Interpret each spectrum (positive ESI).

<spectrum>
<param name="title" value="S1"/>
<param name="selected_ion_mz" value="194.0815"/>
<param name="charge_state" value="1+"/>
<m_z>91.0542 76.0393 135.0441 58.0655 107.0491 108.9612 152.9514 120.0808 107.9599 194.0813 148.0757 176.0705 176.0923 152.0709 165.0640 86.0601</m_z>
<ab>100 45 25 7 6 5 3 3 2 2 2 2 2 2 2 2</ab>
<annotation>"C7H7+ benzyl/tropylium" "C2H6NO2+" "C8H7O2+ (loss of C2H5NO)" "C3H8N+" "C7H7O+ (loss of C3H5NO2)" "" "" "" "" "C10H12NO3+ precursor" "" "" "" "" "" ""</annotation>
</spectrum>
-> [M+H]+ of C10H11NO3: Phenylacetylglycine, O=C(O)CNC(=O)Cc1ccccc1. Likely class: Carboxylic acids and derivatives. Eluted at 2.2 min.
Candidates for C10H11NO3 [M+H]+, with the chance of each: Phenylacetylglycine, O=C(O)CNC(=O)Cc1ccccc1 92%; something else 8%

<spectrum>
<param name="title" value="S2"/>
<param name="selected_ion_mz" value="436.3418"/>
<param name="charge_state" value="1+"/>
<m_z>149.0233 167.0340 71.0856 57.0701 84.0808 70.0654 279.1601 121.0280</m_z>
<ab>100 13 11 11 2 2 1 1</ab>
<annotation>"C8H5O3+" "C8H7O4+" "C5H11+" "C4H9+" "" "" "" ""</annotation>
</spectrum>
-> Ion C26H46NO4+, likely [M+NH4]+ of C26H42O4; structure open. Likely class: Benzene and substituted derivatives. Eluted at 1.9 min.

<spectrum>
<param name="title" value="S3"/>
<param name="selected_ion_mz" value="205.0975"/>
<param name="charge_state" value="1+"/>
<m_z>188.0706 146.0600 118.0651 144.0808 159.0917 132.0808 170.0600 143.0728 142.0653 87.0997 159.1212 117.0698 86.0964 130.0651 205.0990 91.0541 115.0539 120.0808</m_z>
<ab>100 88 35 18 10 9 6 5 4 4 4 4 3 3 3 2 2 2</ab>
<annotation>"C11H10NO2+ (loss of NH3)" "C9H8NO+ (loss of C2H5NO)" "C8H8N+ (piece *c1c[nH]c2ccccc12)" "C10H10N+ (loss of CH3NO2)" "C10H11N2+ tryptophan immonium" "C9H10N+ (piece *Cc1c[nH]c2ccccc12)" "C11H8NO+ (loss of H2O + NH3)" "" "C10H8N+ (loss of CH5NO2)" "" "" "C9H9+ (loss of C2H4N2O2)" "" "C9H8N+ indolylmethyl (quinolinium)" "C11H13N2O2+ precursor" "C7H7+" "C9H7+ (loss of C2H6N2O2)" ""</annotation>
</spectrum>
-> [M+H]+ of Tryptophan (C11H12N2O2); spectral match. NC(Cc1c[nH]c2ccccc12)C(=O)O. (Indoles and derivatives). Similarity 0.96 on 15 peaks. Eluted at 2.1 min.

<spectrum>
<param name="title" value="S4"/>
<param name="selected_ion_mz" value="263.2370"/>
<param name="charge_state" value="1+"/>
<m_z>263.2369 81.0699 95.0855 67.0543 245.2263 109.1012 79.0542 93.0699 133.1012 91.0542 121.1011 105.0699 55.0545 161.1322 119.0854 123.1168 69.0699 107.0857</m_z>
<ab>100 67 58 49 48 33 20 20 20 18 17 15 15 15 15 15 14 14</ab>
<annotation>"C18H31O+ precursor" "C6H9+" "C7H11+" "C5H7+" "C18H29+ (loss of H2O)" "C8H13+" "C6H7+" "C7H9+" "C10H13+" "C7H7+" "C9H13+" "C8H9+" "C4H7+" "C12H17+" "C9H11+" "C9H15+" "C5H9+" "C8H11+"</annotation>
</spectrum>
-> The ion is best explained as C18H31O+. Eluted at 1.7 min.

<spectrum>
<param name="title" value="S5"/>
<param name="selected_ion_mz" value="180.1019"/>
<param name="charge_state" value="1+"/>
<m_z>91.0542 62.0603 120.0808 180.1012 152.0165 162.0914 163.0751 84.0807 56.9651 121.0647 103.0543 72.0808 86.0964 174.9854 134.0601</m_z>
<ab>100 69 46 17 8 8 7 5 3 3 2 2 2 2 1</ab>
<annotation>"C7H7+ (loss of C3H7NO2)" "C2H8NO+" "C8H10N+ (loss of C2H4O2)" "C10H14NO2+ precursor" "" "C10H12NO+ (loss of H2O)" "C10H11O2+ (loss of NH3)" "C5H10N+ (loss of C5H4O2)" "" "" "" "" "" "" ""</annotation>
</spectrum>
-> Ion C10H14NO2+, likely [M+H]+ of C10H13NO2; structure open. Likely class: Benzene and substituted derivatives. Eluted at 1.8 min.
Candidates for C10H13NO2 [M+H]+, with the chance of each: 2-aminoethyl 2-phenylacetate, NCCOC(=O)Cc1ccccc1 43%; N-(2-hydroxyethyl)-2-phenylacetamide, O=C(Cc1ccccc1)NCCO 5%; something else 52%

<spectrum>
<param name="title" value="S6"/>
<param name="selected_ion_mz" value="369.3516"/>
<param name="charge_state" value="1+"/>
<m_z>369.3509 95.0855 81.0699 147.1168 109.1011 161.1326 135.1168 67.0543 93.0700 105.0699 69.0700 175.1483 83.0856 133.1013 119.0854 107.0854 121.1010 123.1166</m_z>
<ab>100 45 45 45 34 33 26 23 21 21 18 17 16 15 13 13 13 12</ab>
<annotation>"C27H45+ precursor" "C7H11+" "C6H9+" "C11H15+" "C8H13+" "C12H17+" "C10H15+" "C5H7+" "C7H9+" "C8H9+" "C5H9+" "C13H19+" "C6H11+" "C10H13+" "C9H11+" "C8H11+" "C9H13+" "C9H15+"</annotation>
</spectrum>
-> Precursor ion composition C27H45+; no structure assigned. Eluted at 1.6 min.

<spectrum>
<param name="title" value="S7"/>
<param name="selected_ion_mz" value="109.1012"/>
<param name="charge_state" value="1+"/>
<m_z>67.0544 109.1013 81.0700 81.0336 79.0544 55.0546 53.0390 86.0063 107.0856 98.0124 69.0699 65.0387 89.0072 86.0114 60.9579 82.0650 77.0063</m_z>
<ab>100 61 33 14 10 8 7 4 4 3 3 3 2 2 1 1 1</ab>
<annotation>"C5H7+ (loss of C3H6)" "C8H13+ precursor" "C6H9+ (loss of C2H4)" "" "C6H7+ (loss of C2H6)" "C4H7+ (loss of C4H6)" "C4H5+ (loss of C4H8)" "" "" "" "" "" "" "" "" "" ""</annotation>
</spectrum>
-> Ion formula C8H13+; adduct and structure open. Eluted at 1.7 min.

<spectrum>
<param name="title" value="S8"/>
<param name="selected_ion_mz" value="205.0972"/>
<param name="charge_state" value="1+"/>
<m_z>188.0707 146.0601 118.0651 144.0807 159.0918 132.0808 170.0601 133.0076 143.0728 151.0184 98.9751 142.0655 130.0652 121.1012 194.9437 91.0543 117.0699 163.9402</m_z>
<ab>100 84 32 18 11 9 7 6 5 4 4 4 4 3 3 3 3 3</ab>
<annotation>"C11H10NO2+ (loss of NH3)" "C9H8NO+ (loss of C2H5NO)" "C8H8N+ (loss of C3H5NO2)" "C10H10N+ (loss of CH3NO2)" "C10H11N2+ (loss of CH2O2)" "C9H10N+ (loss of C2H3NO2)" "C11H8NO+ (loss of H2O + NH3)" "" "" "" "" "C10H8N+ (loss of CH5NO2)" "C9H8N+ (loss of C2H5NO2)" "" "" "C7H7+" "C9H9+ (loss of C2H4N2O2)" ""</annotation>
</spectrum>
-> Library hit: Tryptophan; C11H12N2O2; [M+H]+; NC(Cc1c[nH]c2ccccc12)C(=O)O. Alternative with the same formula: O=C(O)CNCc1c[nH]c2ccccc12. Belongs to Organoheterocyclic compounds > Indoles and derivatives. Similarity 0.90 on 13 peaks. Eluted at 1.8 min.

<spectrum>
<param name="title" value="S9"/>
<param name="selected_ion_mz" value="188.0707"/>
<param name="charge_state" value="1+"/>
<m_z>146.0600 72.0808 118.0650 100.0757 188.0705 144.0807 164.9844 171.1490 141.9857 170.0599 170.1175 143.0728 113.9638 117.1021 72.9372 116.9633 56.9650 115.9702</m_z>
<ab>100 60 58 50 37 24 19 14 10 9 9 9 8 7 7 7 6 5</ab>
<annotation>"C9H8NO+ (loss of C2H2O)" "" "C8H8N+ (loss of C3H2O2)" "" "C11H10NO2+ precursor" "C10H10N+ (loss of CO2)" "" "" "" "C11H8NO+ (loss of H2O)" "" "" "" "" "" "" "" ""</annotation>
</spectrum>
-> Ion formula C11H10NO2+; adduct and structure open. Eluted at 1.6 min.

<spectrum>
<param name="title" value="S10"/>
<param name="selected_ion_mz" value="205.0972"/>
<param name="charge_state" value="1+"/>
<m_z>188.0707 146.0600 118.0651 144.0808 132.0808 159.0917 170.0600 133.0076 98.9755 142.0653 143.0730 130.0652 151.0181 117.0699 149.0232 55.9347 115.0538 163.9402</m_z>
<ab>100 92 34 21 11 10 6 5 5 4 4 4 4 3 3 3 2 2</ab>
<annotation>"C11H10NO2+ (loss of NH3)" "C9H8NO+ (loss of C2H5NO)" "C8H8N+ (piece *c1c[nH]c2ccccc12)" "C10H10N+ (loss of CH3NO2)" "C9H10N+ (piece *Cc1c[nH]c2ccccc12)" "C10H11N2+ tryptophan immonium" "C11H8NO+ (loss of H2O + NH3)" "" "" "C10H8N+ (loss of CH5NO2)" "" "C9H8N+ indolylmethyl (quinolinium)" "" "C9H9+ (loss of C2H4N2O2)" "" "" "C9H7+ (loss of C2H6N2O2)" ""</annotation>
</spectrum>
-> Putatively Tryptophan (C11H12N2O2, [M+H]+): NC(Cc1c[nH]c2ccccc12)C(=O)O. Belongs to Organoheterocyclic compounds > Indoles and derivatives. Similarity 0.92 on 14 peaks. Eluted at 1.6 min.

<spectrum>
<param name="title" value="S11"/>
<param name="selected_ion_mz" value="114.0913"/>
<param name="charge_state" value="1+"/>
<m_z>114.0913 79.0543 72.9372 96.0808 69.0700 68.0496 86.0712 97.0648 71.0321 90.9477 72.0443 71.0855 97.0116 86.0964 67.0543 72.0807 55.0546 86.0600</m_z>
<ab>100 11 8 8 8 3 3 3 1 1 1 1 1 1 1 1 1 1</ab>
<annotation>"C6H12NO+ precursor" "C6H7+ (loss of H2O + NH3)" "" "C6H10N+ (loss of H2O)" "C5H9+ (loss of CH3NO)" "C4H6N+ (loss of C2H6O)" "" "C6H9O+ (loss of NH3)" "" "" "C3H6NO+ (loss of C3H6)" "C5H11+ (loss of HNCO)" "" "C5H12N+ (loss of CO)" "C5H7+ (loss of CH5NO)" "C4H10N+ (loss of C2H2O)" "C4H7+ (loss of C2H5NO)" "C4H8NO+ (loss of C2H4)"</annotation>
</spectrum>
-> Ion C6H12NO+, likely [M+H]+ of C6H11NO; structure open. Eluted at 1.6 min.
Candidates, with the chance of each: Caprolactam, OC1=NCCCCC1 as [M+H]+ 36%; Aminocaproic acid, NCCCCCC(=O)O as [M+H-H2O]+ 4%; something else 60%

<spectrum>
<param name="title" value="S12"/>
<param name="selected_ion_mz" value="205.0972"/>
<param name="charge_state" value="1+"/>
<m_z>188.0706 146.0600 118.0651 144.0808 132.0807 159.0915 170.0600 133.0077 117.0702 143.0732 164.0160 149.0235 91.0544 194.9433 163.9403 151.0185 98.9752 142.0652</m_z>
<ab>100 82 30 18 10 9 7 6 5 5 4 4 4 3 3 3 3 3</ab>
<annotation>"C11H10NO2+ (loss of NH3)" "C9H8NO+ (loss of C2H5NO)" "C8H8N+ (loss of C3H5NO2)" "C10H10N+ (loss of CH3NO2)" "C9H10N+ (loss of C2H3NO2)" "C10H11N2+ (loss of CH2O2)" "C11H8NO+ (loss of H2O + NH3)" "" "C9H9+ (loss of C2H4N2O2)" "" "" "" "C7H7+" "" "" "" "" "C10H8N+ (loss of CH5NO2)"</annotation>
</spectrum>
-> Neutral formula C11H12N2O2 ([M+H]+); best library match Tryptophan, SMILES NC(Cc1c[nH]c2ccccc12)C(=O)O. Ambiguous: O=C(O)CNCc1c[nH]c2ccccc12 fits too. Class: Organoheterocyclic compounds > Indoles and derivatives. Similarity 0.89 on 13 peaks. Eluted at 1.9 min.

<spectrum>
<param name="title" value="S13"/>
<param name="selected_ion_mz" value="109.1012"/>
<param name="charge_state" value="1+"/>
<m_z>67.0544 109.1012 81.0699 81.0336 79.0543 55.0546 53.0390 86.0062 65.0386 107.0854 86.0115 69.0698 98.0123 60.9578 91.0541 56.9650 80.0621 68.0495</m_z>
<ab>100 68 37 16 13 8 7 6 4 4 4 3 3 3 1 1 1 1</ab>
<annotation>"C5H7+ (loss of C3H6)" "C8H13+ precursor" "C6H9+ (loss of C2H4)" "" "C6H7+ (loss of C2H6)" "C4H7+ (loss of C4H6)" "C4H5+ (loss of C4H8)" "" "C5H5+ (loss of C3H8)" "" "" "" "" "" "" "" "" ""</annotation>
</spectrum>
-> Ion formula C8H13+; adduct and structure open. Eluted at 1.9 min.

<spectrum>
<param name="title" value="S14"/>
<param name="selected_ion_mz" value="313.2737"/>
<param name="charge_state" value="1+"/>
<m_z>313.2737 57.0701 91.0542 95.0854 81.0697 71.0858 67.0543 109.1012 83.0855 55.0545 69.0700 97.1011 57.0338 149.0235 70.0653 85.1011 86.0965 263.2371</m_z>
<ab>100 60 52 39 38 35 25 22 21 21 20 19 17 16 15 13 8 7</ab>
<annotation>"C19H37O3+ precursor" "C4H9+" "C7H7+" "C7H11+" "C6H9+" "C5H11+" "C5H7+" "C8H13+" "C6H11+" "C4H7+" "C5H9+" "C7H13+" "C3H5O+" "" "" "C6H13+" "" "C18H31O+ (loss of CH6O2)"</annotation>
</spectrum>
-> The ion is best explained as C19H37O3+. Eluted at 1.9 min.

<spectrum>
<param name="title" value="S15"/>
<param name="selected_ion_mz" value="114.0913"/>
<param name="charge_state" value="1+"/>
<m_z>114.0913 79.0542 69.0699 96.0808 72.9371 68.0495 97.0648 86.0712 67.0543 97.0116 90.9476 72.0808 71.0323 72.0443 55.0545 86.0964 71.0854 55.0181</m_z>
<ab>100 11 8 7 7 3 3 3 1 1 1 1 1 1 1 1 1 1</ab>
<annotation>"C6H12NO+ precursor" "C6H7+ (loss of H2O + NH3)" "C5H9+ (loss of CH3NO)" "C6H10N+ (loss of H2O)" "" "C4H6N+ (loss of C2H6O)" "C6H9O+ (loss of NH3)" "" "C5H7+ (loss of CH5NO)" "" "" "C4H10N+ (loss of C2H2O)" "" "C3H6NO+ (loss of C3H6)" "C4H7+ (loss of C2H5NO)" "C5H12N+ (loss of CO)" "C5H11+ (loss of HNCO)" "C3H3O+ (loss of C3H9N)"</annotation>
</spectrum>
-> Ion C6H12NO+, likely [M+H]+ of C6H11NO; structure open. Eluted at 2.0 min.
Candidates, with the chance of each: Caprolactam, OC1=NCCCCC1 as [M+H]+ 36%; Aminocaproic acid, NCCCCCC(=O)O as [M+H-H2O]+ 4%; something else 60%

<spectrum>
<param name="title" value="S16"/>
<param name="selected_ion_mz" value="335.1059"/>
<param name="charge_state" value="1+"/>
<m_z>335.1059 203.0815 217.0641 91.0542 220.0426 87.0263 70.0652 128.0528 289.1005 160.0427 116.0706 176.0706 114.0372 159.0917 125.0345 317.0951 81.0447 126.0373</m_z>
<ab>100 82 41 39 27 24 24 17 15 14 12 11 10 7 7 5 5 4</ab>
<annotation>"C16H19N2O4S+ precursor" "C11H11N2O2+" "C8H13N2O3S+" "C7H7+" "C11H10NO2S+" "C4H7S+" "C4H8N+" "C6H10NS+" "C15H17N2O2S+ (loss of CH2O2)" "C6H10NO2S+" "C5H10NO2+" "C10H10NO2+" "C5H8NS+" "" "C5H5N2O2+" "C16H17N2O3S+ (loss of H2O)" "" "C6H8NS+"</annotation>
</spectrum>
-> C16H18N2O4S, [M+H]+: Penicillin G or an isomer (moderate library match). CC1(C)SC2C(NC(=O)Cc3ccccc3)C(=O)N2C1C(=O)O. Compound class: Organic acids and derivatives / Carboxylic acids and derivatives. Eluted at 2.4 min.

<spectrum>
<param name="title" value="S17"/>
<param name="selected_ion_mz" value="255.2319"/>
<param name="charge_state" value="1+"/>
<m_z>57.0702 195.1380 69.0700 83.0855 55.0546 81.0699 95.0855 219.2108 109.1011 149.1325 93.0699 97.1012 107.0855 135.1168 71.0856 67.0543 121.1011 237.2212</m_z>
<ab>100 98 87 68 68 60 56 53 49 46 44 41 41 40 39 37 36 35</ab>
<annotation>"C4H9+" "" "C5H9+" "C6H11+" "C4H7+" "C6H9+" "C7H11+" "C16H27+ (loss of 2 H2O)" "C8H13+" "" "C7H9+" "C7H13+" "C8H11+" "C10H15+" "C5H11+" "C5H7+" "C9H13+" "C16H29O+ (loss of H2O)"</annotation>
</spectrum>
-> Ion formula C16H31O2+; adduct and structure open. Likely class: Fatty Acyls. Eluted at 1.9 min.

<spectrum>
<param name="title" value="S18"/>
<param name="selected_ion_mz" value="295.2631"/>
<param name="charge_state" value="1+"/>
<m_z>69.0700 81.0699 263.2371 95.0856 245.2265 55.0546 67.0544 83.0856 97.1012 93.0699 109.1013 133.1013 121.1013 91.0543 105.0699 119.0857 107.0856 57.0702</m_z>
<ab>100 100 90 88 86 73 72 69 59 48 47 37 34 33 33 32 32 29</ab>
<annotation>"C5H9+" "C6H9+" "C18H31O+ (loss of CH4O)" "C7H11+" "C18H29+ (loss of CH6O2)" "C4H7+" "C5H7+" "C6H11+" "C7H13+" "C7H9+" "C8H13+" "C10H13+" "C9H13+" "C7H7+" "C8H9+" "C9H11+" "C8H11+" "C4H9+"</annotation>
</spectrum>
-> C19H36O3, seen as [M+H-H2O]+: FA 18:1;O methyl ester. Class: fatty acid ester. Eluted at 2.0 min.

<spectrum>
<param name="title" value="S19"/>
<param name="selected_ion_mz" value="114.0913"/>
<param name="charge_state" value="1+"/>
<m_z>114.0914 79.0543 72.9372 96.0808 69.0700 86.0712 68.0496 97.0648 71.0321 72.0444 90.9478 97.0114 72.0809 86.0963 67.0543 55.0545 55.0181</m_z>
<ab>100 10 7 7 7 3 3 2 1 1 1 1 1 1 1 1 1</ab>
<annotation>"C6H12NO+ precursor" "C6H7+ (loss of H2O + NH3)" "" "C6H10N+ (loss of H2O)" "C5H9+ (loss of CH3NO)" "" "C4H6N+ (loss of C2H6O)" "C6H9O+ (loss of NH3)" "" "C3H6NO+ (loss of C3H6)" "" "" "C4H10N+ (loss of C2H2O)" "C5H12N+ (loss of CO)" "C5H7+ (loss of CH5NO)" "C4H7+ (loss of C2H5NO)" "C3H3O+ (loss of C3H9N)"</annotation>
</spectrum>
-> Ion C6H12NO+, likely [M+H]+ of C6H11NO; structure open. Eluted at 1.8 min.
Candidates, with the chance of each: Caprolactam, OC1=NCCCCC1 as [M+H]+ 36%; Aminocaproic acid, NCCCCCC(=O)O as [M+H-H2O]+ 4%; something else 60%

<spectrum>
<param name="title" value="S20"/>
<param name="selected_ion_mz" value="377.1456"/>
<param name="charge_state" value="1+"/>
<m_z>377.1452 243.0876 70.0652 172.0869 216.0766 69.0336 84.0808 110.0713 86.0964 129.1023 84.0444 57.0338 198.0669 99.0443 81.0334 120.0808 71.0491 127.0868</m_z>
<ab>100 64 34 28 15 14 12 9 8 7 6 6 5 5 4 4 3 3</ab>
<annotation>"C17H21N4O6+ precursor" "C12H11N4O2+" "" "C10H10N3+" "C11H10N3O2+" "C4H5O+" "" "" "" "" "" "C3H5O+" "C11H8N3O+" "C5H7O2+" "C5H5O+" "" "C4H7O+" ""</annotation>
</spectrum>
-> Level 3: C17H20N4O6 | [M+H]+ | Riboflavin or isomer | Cc1cc2nc3c(=O)[nH]c(=O)nc-3n(CC(O)C(O)C(O)CO)c2cc1C. Belongs to Pteridines and derivatives. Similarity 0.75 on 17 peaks. Eluted at 2.0 min.

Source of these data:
Organism or sample type: Mus musculus
Instrument: Q Exactive
Preparation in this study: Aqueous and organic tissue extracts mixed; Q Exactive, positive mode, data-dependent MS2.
Material: oesophagus tissue
Extract: aqueous and organic extracts mixed
Method: Q Exactive, positive mode, ddMS2
Study: Mice GIMap Oesophagus Positive
